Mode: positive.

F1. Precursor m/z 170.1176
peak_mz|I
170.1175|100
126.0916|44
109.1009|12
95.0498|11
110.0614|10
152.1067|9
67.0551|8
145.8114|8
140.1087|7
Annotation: The ion is C9H16NO2+. Elutes at 0.9 min.
Peak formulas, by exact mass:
- 67.0551: C5H7+
- 95.0498: C6H7O+
- 109.1009: C8H13+
- 126.0916: C7H12NO+
- 152.1067: C9H14NO+
- 170.1175: precursor

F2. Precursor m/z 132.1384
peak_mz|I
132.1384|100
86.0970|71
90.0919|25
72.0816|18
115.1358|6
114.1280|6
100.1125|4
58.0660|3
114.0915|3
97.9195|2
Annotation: The ion is C7H18NO+. Likely class: Organonitrogen compounds. Elutes at 1.7 min.
Peak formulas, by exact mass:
- 58.0660: C3H8N+
- 72.0816: C4H10N+
- 86.0970: C5H12N+
- 90.0919: C4H12NO+
- 100.1125: C6H14N+
- 114.1280: C7H16N+
- 132.1384: precursor

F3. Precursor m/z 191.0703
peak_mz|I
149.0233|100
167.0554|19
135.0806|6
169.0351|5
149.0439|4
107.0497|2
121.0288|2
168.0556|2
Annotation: The ion is C11H11O3+. Elutes at 2.5 min.
Ranked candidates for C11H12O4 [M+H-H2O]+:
- 2-propoxycarbonylbenzoic acid, CCCOC(=O)c1ccccc1C(=O)O: 0.40
- none of these: 0.60
Peak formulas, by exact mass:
- 135.0806: C9H11O+
- 149.0233: C8H5O3+

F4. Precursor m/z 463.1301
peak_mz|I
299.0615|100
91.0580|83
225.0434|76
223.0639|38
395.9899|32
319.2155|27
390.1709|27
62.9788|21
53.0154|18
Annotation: The ion is C23H22F3N2O3S+. Elutes at 0.9 min.
Peak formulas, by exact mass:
- 91.0580: C4H11S+
- 299.0615: C16H13NO3S+•

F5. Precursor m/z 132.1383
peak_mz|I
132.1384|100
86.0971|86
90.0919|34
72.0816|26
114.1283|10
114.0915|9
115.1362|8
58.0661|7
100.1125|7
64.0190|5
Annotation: Likely formula C7H17NO ([M+H]+, ion C7H18NO+). Likely class: Organonitrogen compounds. Elutes at 0.8 min.
Ranked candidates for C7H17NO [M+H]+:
- N-methyl-N-propylpropan-1-amine oxide, CCC[N+](C)([O-])CCC (in silico): 0.13
- none of these: 0.87
Peak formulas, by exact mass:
- 58.0661: C3H8N+
- 72.0816: C4H10N+
- 86.0971: C5H12N+
- 90.0919: C4H12NO+
- 100.1125: C6H14N+
- 114.1283: C7H16N+
- 132.1384: precursor

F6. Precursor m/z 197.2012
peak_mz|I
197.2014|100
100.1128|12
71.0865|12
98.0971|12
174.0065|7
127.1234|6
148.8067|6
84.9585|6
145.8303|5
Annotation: The ion is C12H25N2+. Elutes at 1.4 min.
Peak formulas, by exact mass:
- 71.0865: C5H11+
- 98.0971: C6H12N+
- 100.1128: C6H14N+
- 127.1234: C7H15N2+
- 197.2014: precursor

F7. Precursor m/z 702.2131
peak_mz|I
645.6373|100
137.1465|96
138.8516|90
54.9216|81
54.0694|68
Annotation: Unassigned. Elutes at 1.0 min.

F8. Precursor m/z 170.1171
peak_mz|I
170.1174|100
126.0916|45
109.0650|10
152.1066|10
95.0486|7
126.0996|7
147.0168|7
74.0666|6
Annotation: The ion is C9H16NO2+. Elutes at 1.9 min.
Peak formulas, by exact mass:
- 95.0486: C6H7O+
- 109.0650: C7H9O+
- 126.0916: C7H12NO+
- 152.1066: C9H14NO+
- 170.1174: precursor

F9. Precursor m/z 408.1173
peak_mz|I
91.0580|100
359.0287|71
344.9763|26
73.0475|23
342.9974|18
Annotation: Unassigned. Elutes at 1.7 min.

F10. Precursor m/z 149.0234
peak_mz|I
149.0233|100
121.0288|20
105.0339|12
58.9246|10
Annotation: The ion is C8H5O3+. Elutes at 0.9 min.
Peak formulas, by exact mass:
- 105.0339: C7H5O+
- 121.0288: C7H5O2+
- 149.0233: precursor

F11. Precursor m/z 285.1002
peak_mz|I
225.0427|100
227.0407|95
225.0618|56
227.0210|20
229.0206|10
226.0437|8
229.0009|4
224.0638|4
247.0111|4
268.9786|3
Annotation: Unassigned. Elutes at 1.3 min.

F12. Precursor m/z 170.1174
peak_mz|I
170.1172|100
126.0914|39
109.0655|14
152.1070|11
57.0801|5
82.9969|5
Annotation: The ion is C9H16NO2+. Elutes at 1.5 min.
Peak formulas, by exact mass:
- 109.0655: C7H9O+
- 126.0914: C7H12NO+
- 152.1070: C9H14NO+
- 170.1172: precursor

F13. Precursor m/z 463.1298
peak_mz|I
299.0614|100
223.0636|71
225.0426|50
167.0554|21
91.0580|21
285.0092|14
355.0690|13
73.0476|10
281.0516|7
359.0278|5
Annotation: Ion formula probably C23H22F3N2O3S+. Elutes at 1.8 min.
Peak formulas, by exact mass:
- 91.0580: C4H11S+
- 299.0614: C16H13NO3S+•
- 355.0690: C19H10F3N2O2+

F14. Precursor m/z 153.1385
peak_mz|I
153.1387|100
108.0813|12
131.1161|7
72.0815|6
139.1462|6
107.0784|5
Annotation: The ion is C9H17N2+. Elutes at 0.7 min.
Peak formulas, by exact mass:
- 72.0815: C4H10N+
- 108.0813: C7H10N+
- 153.1387: precursor

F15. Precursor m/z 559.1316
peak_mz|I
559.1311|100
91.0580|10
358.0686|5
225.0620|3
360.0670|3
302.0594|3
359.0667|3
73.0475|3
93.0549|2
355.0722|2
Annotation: Unassigned. Elutes at 1.8 min.

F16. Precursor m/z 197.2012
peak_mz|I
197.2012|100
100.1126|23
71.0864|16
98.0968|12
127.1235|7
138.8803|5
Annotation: The ion is C12H25N2+. Elutes at 2.1 min.
Peak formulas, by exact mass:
- 71.0864: C5H11+
- 98.0968: C6H12N+
- 100.1126: C6H14N+
- 127.1235: C7H15N2+
- 197.2012: precursor

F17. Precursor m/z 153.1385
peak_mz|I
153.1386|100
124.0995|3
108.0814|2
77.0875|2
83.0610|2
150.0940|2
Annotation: The ion is C9H17N2+. Elutes at 2.1 min.
Peak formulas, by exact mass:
- 83.0610: C4H7N2+
- 108.0814: C7H10N+
- 153.1386: precursor

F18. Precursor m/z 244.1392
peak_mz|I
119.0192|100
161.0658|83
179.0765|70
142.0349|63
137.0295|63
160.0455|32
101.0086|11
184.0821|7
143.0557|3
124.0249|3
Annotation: No confident match or formula. Elutes at 2.3 min.

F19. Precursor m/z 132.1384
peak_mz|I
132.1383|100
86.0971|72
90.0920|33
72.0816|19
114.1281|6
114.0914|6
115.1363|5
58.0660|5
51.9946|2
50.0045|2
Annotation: The ion is C7H18NO+. Likely class: Organonitrogen compounds. Elutes at 1.1 min.
Peak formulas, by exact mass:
- 58.0660: C3H8N+
- 72.0816: C4H10N+
- 86.0971: C5H12N+
- 90.0920: C4H12NO+
- 114.1281: C7H16N+
- 132.1383: precursor

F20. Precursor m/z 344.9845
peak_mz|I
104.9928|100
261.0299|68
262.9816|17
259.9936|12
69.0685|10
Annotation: Not annotated. Elutes at 1.1 min.

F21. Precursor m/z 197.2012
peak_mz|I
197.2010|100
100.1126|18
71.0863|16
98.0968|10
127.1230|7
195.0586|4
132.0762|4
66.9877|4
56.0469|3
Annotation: The ion is C12H25N2+. Elutes at 2.3 min.
Peak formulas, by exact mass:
- 71.0863: C5H11+
- 98.0968: C6H12N+
- 100.1126: C6H14N+
- 127.1230: C7H15N2+
- 197.2010: precursor

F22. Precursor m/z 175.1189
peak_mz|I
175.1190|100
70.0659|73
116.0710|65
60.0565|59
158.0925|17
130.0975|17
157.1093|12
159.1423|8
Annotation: C6H14N4O2, seen as [M+H]+. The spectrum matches Arginine, N=C(N)NCCCC(N)C(=O)O (MSI level 2). Elutes at 0.6 min.
Peak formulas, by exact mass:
- 70.0659: C4H8N+
- 116.0710: C5H10NO2+ from *CCCC(N)C(=O)O
- 130.0975: C5H12N3O+
- 157.1093: C6H13N4O+
- 158.0925: C6H12N3O2+
- 175.1190: precursor

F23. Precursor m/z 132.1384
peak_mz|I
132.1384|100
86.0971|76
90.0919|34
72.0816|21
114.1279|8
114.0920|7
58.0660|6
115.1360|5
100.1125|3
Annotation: Likely formula C7H17NO ([M+H]+, ion C7H18NO+). Likely class: Organonitrogen compounds. Elutes at 1.0 min.
Ranked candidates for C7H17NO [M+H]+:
- N-methyl-N-propylpropan-1-amine oxide, CCC[N+](C)([O-])CCC (in silico): 0.13
- none of these: 0.87
Peak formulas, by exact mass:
- 58.0660: C3H8N+
- 72.0816: C4H10N+
- 86.0971: C5H12N+
- 90.0919: C4H12NO+
- 100.1125: C6H14N+
- 114.1279: C7H16N+
- 132.1384: precursor

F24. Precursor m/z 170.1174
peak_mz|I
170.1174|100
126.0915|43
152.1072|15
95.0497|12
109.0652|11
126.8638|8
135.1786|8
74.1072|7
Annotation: The ion is C9H16NO2+. Elutes at 0.8 min.
Peak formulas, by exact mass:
- 95.0497: C6H7O+
- 109.0652: C7H9O+
- 126.0915: C7H12NO+
- 152.1072: C9H14NO+
- 170.1174: precursor

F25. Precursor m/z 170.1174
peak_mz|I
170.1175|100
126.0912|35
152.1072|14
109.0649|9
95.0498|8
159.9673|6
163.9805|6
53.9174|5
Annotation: The ion is C9H16NO2+. Elutes at 1.3 min.
Peak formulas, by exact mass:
- 95.0498: C6H7O+
- 109.0649: C7H9O+
- 126.0912: C7H12NO+
- 152.1072: C9H14NO+
- 170.1175: precursor

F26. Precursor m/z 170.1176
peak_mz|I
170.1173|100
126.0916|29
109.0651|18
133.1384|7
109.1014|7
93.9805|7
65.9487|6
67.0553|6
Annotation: The ion is C9H16NO2+. Elutes at 1.1 min.
Peak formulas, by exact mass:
- 67.0553: C5H7+
- 109.0651: C7H9O+
- 109.1014: C8H13+
- 126.0916: C7H12NO+
- 170.1173: precursor

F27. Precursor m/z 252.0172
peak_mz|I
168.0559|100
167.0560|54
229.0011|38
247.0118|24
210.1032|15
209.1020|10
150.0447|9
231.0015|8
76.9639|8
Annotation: Unassigned. Elutes at 1.2 min.

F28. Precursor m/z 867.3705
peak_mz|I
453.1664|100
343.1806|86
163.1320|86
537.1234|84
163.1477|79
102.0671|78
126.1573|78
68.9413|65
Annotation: Unknown. Elutes at 0.6 min.

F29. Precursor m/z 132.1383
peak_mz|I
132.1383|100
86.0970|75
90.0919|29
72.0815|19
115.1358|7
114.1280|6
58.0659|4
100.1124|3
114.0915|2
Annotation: The ion is C7H18NO+. Likely class: Organonitrogen compounds. Elutes at 2.2 min.
Peak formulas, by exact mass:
- 58.0659: C3H8N+
- 72.0815: C4H10N+
- 86.0970: C5H12N+
- 90.0919: C4H12NO+
- 100.1124: C6H14N+
- 114.1280: C7H16N+
- 132.1383: precursor

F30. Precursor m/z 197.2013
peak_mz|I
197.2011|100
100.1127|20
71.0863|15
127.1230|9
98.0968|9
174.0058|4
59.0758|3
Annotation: The ion is C12H25N2+. Elutes at 2.0 min.
Peak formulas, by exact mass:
- 71.0863: C5H11+
- 98.0968: C6H12N+
- 100.1127: C6H14N+
- 127.1230: C7H15N2+
- 197.2011: precursor

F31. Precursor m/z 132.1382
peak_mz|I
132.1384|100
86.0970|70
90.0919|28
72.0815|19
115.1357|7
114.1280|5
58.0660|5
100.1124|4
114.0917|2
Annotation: The ion is C7H18NO+. Likely class: Organonitrogen compounds. Elutes at 2.4 min.
Peak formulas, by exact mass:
- 58.0660: C3H8N+
- 72.0815: C4H10N+
- 86.0970: C5H12N+
- 90.0919: C4H12NO+
- 100.1124: C6H14N+
- 114.1280: C7H16N+
- 132.1384: precursor

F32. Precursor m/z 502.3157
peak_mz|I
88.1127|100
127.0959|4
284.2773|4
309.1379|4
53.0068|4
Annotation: Unknown. Elutes at 0.8 min.

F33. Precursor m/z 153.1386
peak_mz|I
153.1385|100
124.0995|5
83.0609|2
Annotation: The ion is C9H17N2+. Elutes at 2.3 min.
Peak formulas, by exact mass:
- 83.0609: C4H7N2+
- 153.1385: precursor

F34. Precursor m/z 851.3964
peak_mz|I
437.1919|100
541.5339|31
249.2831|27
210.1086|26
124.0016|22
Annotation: No annotation. Elutes at 0.7 min.

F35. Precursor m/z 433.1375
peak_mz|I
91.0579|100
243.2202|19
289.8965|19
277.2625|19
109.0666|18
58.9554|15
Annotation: Unassigned. Elutes at 2.4 min.

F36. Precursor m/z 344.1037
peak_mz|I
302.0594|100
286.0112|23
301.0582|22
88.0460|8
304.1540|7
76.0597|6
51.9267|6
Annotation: No annotation. Elutes at 2.0 min.

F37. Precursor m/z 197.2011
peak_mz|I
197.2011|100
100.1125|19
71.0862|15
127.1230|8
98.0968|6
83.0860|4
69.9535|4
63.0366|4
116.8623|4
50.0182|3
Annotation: The ion is C12H25N2+. Elutes at 1.6 min.
Peak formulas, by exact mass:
- 71.0862: C5H11+
- 83.0860: C6H11+
- 98.0968: C6H12N+
- 100.1125: C6H14N+
- 127.1230: C7H15N2+
- 197.2011: precursor

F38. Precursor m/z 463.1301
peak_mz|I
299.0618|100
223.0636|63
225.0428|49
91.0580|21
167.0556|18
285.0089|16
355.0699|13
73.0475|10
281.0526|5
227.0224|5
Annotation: Ion formula probably C23H22F3N2O3S+. Elutes at 1.7 min.
Peak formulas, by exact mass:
- 91.0580: C4H11S+
- 285.0089: C12H6F3NO2S+•
- 355.0699: C19H10F3N2O2+

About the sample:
Sample origin: Homo sapiens
Instrument: Thermo Scientific Q Exactive Orbitrap
Method: lipidomics positive mode
Clinical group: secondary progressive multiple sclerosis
Material: cerebrospinal fluid
Treatment: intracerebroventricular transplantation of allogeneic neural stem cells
Time: 6 months after transplantation
Sample metadata: time group: FU6
Data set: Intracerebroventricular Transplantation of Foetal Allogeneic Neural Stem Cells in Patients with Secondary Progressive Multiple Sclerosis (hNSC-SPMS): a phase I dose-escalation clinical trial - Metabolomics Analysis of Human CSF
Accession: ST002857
